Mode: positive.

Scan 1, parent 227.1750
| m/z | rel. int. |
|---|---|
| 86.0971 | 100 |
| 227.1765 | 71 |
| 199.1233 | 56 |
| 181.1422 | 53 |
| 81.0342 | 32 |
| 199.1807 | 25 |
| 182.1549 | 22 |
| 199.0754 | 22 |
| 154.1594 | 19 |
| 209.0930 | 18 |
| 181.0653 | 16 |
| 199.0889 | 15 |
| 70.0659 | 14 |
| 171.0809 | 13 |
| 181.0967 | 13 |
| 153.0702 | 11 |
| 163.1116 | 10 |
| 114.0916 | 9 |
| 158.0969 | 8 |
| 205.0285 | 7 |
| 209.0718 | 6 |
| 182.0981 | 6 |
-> C12H23N2O2+; most likely C12H22N2O2 as [M+H]+. No structure assigned. Elutes at 658 s.
Fragment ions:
  227.1765 C12H23N2O2+ (precursor)
  199.1807 C11H23N2O+ loss of CO
  182.1549 C11H20NO+ loss of CH3NO
  163.1116 C11H15O+ loss of CH8N2O
  154.1594 C10H20N+ loss of C2H3NO2
  114.0916 C6H12NO+
  86.0971 C5H12N+
  81.0342 C5H5O+
  70.0659 C4H8N+

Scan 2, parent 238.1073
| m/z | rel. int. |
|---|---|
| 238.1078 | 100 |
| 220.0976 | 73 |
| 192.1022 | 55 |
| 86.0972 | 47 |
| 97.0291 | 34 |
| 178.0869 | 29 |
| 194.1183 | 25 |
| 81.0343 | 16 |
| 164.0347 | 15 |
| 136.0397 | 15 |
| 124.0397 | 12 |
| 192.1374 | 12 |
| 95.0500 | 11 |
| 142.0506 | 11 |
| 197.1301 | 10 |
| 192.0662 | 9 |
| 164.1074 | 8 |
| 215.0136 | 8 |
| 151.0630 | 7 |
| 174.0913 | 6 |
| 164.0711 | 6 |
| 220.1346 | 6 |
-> Composition C12H16NO4+; not identified further. Elutes at 659 s.
Fragment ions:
  238.1078 C12H16NO4+ (precursor)
  220.0976 C12H14NO3+ loss of H2O
  194.1183 C11H16NO2+ loss of CO2
  192.1022 C11H14NO2+ loss of CH2O2
  192.0662 C10H10NO3+ loss of C2H6O
  178.0869 C10H12NO2+ loss of C2H4O2
  174.0913 C11H12NO+ loss of CH2O2 + H2O
  164.1074 C10H14NO+ loss of C2H2O3
  164.0711 C9H10NO2+ loss of C3H6O2
  164.0347 C8H6NO3+ loss of C4H10O
  142.0506 C6H8NO3+ loss of C6H8O
  136.0397 C7H6NO2+
  124.0397 C6H6NO2+
  97.0291 C5H5O2+
  95.0500 C6H7O+
  86.0972 C5H12N+
  81.0343 C5H5O+

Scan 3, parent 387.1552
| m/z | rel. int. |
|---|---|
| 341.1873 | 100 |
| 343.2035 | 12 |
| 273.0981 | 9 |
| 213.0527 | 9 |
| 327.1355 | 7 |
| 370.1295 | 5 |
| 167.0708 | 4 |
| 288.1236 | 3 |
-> No confident match or formula. Elutes at 663 s.

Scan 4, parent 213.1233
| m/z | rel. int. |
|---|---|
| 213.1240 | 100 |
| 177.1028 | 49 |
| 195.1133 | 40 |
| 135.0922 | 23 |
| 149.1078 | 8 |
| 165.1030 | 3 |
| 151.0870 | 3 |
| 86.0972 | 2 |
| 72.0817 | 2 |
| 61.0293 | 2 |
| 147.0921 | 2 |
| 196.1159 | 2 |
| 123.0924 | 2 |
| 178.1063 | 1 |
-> C10H17N2O3+; most likely C10H16N2O3 as [M+H]+. No structure assigned. Class: Diazines. Elutes at 664 s.
Fragment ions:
  213.1240 C10H17N2O3+ (precursor)
  195.1133 C10H15N2O2+ loss of H2O
  177.1028 C10H13N2O+ loss of 2 H2O
  165.1030 C9H13N2O+ loss of CH4O2
  151.0870 C8H11N2O+ loss of C2H6O2
  149.1078 C9H13N2+ loss of CH2O2 + H2O
  135.0922 C8H11N2+ loss of C2H6O3
  86.0972 C5H12N+
  72.0817 C4H10N+
Candidates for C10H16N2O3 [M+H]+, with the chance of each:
  Cc1cnc(C)c(CC(O)C(O)CO)n1 (in silico) 0.08
  4-(5,6-dimethylpyrazin-2-yl)butane-1,2,3-triol, Cc1ncc(CC(O)C(O)CO)nc1C 0.07
  Cc1cnc(CC(O)C(O)CO)c(C)n1 (in silico) 0.04
  other 0.81

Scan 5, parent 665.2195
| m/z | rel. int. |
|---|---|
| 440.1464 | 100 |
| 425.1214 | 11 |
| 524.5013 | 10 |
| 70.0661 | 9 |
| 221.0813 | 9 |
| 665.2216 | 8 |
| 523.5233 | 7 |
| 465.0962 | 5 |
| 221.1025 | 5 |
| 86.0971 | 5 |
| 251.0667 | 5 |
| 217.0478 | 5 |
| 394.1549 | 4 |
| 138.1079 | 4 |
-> Unknown. Elutes at 666 s.

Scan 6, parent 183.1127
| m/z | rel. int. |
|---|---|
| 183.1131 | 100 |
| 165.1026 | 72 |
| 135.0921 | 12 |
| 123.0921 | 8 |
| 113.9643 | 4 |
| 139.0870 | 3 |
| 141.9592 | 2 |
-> Composition C9H15N2O2+; not identified further. Elutes at 669 s.
Fragment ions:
  183.1131 C9H15N2O2+ (precursor)
  165.1026 C9H13N2O+ loss of H2O
  139.0870 C7H11N2O+ loss of C2H4O
  135.0921 C8H11N2+ loss of CH4O2
  123.0921 C7H11N2+ loss of C2H4O2

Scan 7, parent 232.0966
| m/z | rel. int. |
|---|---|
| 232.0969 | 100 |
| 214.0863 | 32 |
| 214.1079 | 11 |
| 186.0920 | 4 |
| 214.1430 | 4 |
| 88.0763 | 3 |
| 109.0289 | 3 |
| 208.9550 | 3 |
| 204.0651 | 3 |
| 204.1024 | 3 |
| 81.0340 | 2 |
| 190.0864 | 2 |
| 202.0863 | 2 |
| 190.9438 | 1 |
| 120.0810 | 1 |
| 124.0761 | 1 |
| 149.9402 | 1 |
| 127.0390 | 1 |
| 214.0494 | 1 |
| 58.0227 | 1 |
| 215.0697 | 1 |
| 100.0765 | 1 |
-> Composition C13H14NO3+; not identified further. Elutes at 670 s.
Fragment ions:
  232.0969 C13H14NO3+ (precursor)
  214.0863 C13H12NO2+ loss of H2O
  204.1024 C12H14NO2+ loss of CO
  202.0863 C12H12NO2+ loss of CH2O
  190.0864 C11H12NO2+ loss of C2H2O
  186.0920 C12H12NO+ loss of CH2O2
  124.0761 C7H10NO+
  120.0810 C8H10N+
  109.0289 C6H5O2+
  81.0340 C5H5O+

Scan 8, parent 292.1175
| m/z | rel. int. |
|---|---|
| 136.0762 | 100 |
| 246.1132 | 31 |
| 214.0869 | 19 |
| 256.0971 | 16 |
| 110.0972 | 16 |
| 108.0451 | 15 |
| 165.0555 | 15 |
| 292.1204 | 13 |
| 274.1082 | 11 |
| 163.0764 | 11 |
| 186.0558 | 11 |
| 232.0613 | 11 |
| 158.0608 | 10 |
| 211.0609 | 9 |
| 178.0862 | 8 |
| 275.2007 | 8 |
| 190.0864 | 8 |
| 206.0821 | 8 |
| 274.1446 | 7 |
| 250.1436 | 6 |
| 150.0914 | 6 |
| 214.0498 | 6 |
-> C15H18NO5+; most likely C15H17NO5 as [M+H]+. No structure assigned. Elutes at 671 s.
Fragment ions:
  292.1204 C15H18NO5+ (precursor)
  274.1082 C15H16NO4+ loss of H2O
  256.0971 C15H14NO3+ loss of 2 H2O
  246.1132 C14H16NO3+ loss of CH2O2
  232.0613 C12H10NO4+ loss of C3H8O
  214.0869 C13H12NO2+ loss of C2H6O3
  211.0609 C10H11O5+ loss of C5H7N
  206.0821 C11H12NO3+ loss of C4H6O2
  190.0864 C11H12NO2+
  186.0558 C11H8NO2+
  178.0862 C10H12NO2+
  165.0555 C9H9O3+
  163.0764 C10H11O2+
  158.0608 C10H8NO+
  150.0914 C9H12NO+
  136.0762 C8H10NO+
  110.0972 C7H12N+
  108.0451 C6H6NO+

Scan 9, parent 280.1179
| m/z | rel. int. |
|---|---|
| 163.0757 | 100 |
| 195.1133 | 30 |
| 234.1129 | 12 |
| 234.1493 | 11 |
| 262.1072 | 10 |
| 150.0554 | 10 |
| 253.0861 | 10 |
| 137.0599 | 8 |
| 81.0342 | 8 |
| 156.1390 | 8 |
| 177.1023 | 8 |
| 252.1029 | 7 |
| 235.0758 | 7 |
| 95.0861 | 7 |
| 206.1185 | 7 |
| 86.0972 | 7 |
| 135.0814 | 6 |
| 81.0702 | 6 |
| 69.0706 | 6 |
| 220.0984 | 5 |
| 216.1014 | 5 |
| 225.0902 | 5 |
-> Composition C14H18NO5+; not identified further. Elutes at 671 s.
Fragment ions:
  234.1129 C13H16NO3+ loss of CH2O2
  220.0984 C12H14NO3+ loss of C2H4O2
  206.1185 C12H16NO2+ loss of C2H2O3
  163.0757 C10H11O2+
  150.0554 C8H8NO2+
  137.0599 C8H9O2+
  135.0814 C9H11O+
  95.0861 C7H11+
  86.0972 C5H12N+
  81.0702 C6H9+
  81.0342 C5H5O+
  69.0706 C5H9+

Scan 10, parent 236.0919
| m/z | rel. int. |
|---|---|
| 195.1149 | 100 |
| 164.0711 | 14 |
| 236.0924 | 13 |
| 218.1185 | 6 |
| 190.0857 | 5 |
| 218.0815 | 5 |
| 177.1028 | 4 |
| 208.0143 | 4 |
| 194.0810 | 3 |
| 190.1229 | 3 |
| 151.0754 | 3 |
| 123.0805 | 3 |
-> Not annotated. Elutes at 677 s.

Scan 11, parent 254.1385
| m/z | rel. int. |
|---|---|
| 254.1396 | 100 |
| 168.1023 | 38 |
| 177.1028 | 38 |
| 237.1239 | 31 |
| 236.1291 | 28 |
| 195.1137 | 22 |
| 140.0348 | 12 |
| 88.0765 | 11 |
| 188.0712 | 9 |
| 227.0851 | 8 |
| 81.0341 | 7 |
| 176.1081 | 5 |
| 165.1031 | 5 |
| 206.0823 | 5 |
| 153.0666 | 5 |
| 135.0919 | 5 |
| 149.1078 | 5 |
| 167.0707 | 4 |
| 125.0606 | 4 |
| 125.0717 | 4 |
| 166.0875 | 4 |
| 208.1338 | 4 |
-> Composition C13H20NO4+; not identified further. Elutes at 678 s.
Fragment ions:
  254.1396 C13H20NO4+ (precursor)
  236.1291 C13H18NO3+ loss of H2O
  208.1338 C12H18NO2+ loss of CH2O2
  206.0823 C11H12NO3+ loss of C2H8O
  188.0712 C11H10NO2+ loss of C2H10O2
  176.1081 C11H14NO+ loss of C2H6O3
  168.1023 C9H14NO2+ loss of C4H6O2
  167.0707 C9H11O3+ loss of C4H9NO
  166.0875 C9H12NO2+ loss of C4H8O2
  140.0348 C6H6NO3+
  125.0606 C7H9O2+
  88.0765 C4H10NO+
  81.0341 C5H5O+

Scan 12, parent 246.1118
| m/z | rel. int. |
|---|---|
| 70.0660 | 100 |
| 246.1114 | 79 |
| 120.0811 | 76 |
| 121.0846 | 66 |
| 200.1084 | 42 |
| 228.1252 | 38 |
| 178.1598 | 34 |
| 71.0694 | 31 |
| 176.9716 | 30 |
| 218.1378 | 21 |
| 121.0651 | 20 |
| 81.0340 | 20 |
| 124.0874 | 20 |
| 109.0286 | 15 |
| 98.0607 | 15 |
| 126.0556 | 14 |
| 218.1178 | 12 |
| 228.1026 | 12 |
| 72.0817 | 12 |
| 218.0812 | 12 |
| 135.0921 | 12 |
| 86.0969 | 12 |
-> Composition C14H16NO3+; not identified further. Elutes at 684 s.
Fragment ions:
  246.1114 C14H16NO3+ (precursor)
  228.1026 C14H14NO2+ loss of H2O
  218.1178 C13H16NO2+ loss of CO
  218.0812 C12H12NO3+ loss of C2H4
  200.1084 C13H14NO+ loss of CH2O2
  126.0556 C6H8NO2+
  121.0651 C8H9O+
  120.0811 C8H10N+
  109.0286 C6H5O2+
  98.0607 C5H8NO+
  81.0340 C5H5O+
  72.0817 C4H10N+
  70.0660 C4H8N+

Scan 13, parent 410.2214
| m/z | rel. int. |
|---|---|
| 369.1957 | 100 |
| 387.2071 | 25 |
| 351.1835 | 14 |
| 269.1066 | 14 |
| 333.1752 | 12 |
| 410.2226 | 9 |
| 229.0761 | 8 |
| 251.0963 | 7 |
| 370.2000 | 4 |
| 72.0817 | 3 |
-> No annotation. Elutes at 685 s.

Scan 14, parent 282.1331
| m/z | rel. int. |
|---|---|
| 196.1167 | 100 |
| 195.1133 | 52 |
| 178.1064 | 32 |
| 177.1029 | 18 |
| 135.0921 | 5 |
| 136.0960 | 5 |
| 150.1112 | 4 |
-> No confident match or formula. Elutes at 685 s.

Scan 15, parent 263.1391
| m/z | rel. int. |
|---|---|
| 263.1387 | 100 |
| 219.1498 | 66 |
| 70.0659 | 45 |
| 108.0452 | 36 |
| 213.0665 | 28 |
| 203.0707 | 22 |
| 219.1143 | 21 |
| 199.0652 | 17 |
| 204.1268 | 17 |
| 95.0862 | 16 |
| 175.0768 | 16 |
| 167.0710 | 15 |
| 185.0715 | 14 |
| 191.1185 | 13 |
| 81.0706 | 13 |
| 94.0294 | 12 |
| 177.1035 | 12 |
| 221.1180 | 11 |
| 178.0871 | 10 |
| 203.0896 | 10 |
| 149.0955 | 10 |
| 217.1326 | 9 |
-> Ion formula probably C14H19N2O3+. Elutes at 685 s.
Fragment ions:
  263.1387 C14H19N2O3+ (precursor)
  221.1180 C13H17O3+ loss of CH2N2
  219.1498 C13H19N2O+ loss of CO2
  219.1143 C12H15N2O2+ loss of C2H4O
  204.1268 C12H16N2O+•
  203.0707 C12H11O3+ loss of C2H8N2
  191.1185 C11H15N2O+ loss of C3H4O2
  185.0715 C11H9N2O+ loss of C3H10O2
  178.0871 C10H12NO2+ loss of C4H7NO
  177.1035 C10H13N2O+ loss of C4H6O2
  175.0768 C11H11O2+ loss of C3H8N2O
  167.0710 C9H11O3+ loss of C5H8N2
  108.0452 C6H6NO+
  95.0862 C7H11+
  94.0294 C5H4NO+
  81.0706 C6H9+
  70.0659 C4H8N+

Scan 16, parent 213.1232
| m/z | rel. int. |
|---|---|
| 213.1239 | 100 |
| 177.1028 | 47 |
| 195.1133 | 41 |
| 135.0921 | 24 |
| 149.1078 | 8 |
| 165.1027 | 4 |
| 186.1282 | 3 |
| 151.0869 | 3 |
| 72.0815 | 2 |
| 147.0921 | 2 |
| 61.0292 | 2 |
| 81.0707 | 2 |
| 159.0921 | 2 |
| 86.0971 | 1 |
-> C10H17N2O3+; most likely C10H16N2O3 as [M+H]+. No structure assigned. Class: Diazines. Elutes at 687 s.
Fragment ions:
  213.1239 C10H17N2O3+ (precursor)
  195.1133 C10H15N2O2+ loss of H2O
  177.1028 C10H13N2O+ loss of 2 H2O
  165.1027 C9H13N2O+ loss of CH4O2
  151.0869 C8H11N2O+ loss of C2H6O2
  149.1078 C9H13N2+ loss of CH2O2 + H2O
  147.0921 C9H11N2+ loss of CH6O3
  135.0921 C8H11N2+ loss of C2H6O3
  72.0815 C4H10N+
  61.0292 C2H5O2+
Candidates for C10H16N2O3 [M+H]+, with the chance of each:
  Cc1cnc(C)c(CC(O)C(O)CO)n1 (in silico) 0.08
  4-(5,6-dimethylpyrazin-2-yl)butane-1,2,3-triol, Cc1ncc(CC(O)C(O)CO)nc1C 0.07
  Cc1cnc(CC(O)C(O)CO)c(C)n1 (in silico) 0.04
  other 0.81

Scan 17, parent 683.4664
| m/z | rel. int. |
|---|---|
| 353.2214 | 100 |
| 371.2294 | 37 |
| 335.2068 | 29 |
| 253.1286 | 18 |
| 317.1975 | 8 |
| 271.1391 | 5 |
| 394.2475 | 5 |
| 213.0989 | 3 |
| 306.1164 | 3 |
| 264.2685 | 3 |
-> Unknown. Elutes at 688 s.

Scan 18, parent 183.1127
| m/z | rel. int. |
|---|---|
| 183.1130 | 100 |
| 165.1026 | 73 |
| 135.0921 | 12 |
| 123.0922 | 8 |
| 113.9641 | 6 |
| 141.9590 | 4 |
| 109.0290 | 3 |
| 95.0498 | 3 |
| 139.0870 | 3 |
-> Composition C9H15N2O2+; not identified further. Elutes at 691 s.
Fragment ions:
  183.1130 C9H15N2O2+ (precursor)
  165.1026 C9H13N2O+ loss of H2O
  135.0921 C8H11N2+ loss of CH4O2
  123.0922 C7H11N2+ loss of C2H4O2
  109.0290 C6H5O2+ loss of C3H10N2
  95.0498 C6H7O+ loss of C3H8N2O

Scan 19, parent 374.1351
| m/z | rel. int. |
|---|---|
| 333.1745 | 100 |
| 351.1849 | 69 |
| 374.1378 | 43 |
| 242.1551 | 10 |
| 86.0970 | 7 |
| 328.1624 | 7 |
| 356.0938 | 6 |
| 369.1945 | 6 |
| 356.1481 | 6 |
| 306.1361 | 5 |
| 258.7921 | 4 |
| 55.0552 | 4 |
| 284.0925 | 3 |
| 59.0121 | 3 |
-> No annotation. Elutes at 691 s.

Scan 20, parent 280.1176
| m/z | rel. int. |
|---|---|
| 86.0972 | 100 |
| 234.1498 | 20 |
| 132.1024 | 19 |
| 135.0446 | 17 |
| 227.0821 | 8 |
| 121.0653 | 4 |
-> Ion formula probably C14H18NO5+. Elutes at 696 s.
Fragment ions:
  135.0446 C8H7O2+
  132.1024 C6H14NO2+
  121.0653 C8H9O+
  86.0972 C5H12N+

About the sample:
Source given for the study: cereal vinegar sediment (food)
Mass spectrometer: Q Exactive HF-X
Study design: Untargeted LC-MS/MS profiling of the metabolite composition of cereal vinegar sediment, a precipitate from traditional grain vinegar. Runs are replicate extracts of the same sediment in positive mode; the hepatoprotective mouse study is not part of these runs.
Material: cereal vinegar sediment
Method: positive mode, HSS T3, Q Exactive HF-X
Extract: 80% methanol
Dataset: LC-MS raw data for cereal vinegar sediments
